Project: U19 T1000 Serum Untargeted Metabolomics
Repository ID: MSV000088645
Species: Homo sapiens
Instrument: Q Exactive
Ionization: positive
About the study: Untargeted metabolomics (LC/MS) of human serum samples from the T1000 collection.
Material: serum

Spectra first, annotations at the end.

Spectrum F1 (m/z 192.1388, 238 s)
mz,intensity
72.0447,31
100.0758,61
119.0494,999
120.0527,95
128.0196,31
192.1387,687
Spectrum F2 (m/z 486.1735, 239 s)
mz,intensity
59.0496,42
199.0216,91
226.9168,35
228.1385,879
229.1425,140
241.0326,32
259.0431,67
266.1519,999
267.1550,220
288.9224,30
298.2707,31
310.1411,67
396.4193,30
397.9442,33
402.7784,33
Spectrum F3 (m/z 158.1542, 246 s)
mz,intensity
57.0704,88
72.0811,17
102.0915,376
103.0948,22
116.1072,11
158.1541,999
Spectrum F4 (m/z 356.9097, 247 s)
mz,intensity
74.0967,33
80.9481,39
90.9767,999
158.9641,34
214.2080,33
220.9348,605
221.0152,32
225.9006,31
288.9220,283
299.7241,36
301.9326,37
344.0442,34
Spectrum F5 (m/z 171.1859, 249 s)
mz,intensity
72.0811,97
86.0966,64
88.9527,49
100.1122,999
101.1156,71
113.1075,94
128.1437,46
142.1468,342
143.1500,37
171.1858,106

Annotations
F1 (192.1388): Fragment formulas: 119.0494 C8H7O+, 100.0758 C5H10NO+. Composition C12H18NO+; not identified further. Likely class: Benzene and substituted derivatives.
F2 (486.1735): Unassigned.
F3 (158.1542): Main product ions: 102.0915 C5H12NO+, 72.0811 C4H10N+, 57.0704 C4H9+. C9H20NO+; most likely C9H19NO as [M+H]+. No structure assigned.
F4 (356.9097): No annotation.
F5 (171.1859): C10H23N2+; most likely C10H22N2 as [M+H]+. No structure assigned.
Chance of each structure for C10H22N2 [M+H]+: N,N,N',N'-tetraethylethene-1,2-diamine, CCN(C=CN(CC)CC)CC: 0.17 | none of these: 0.83
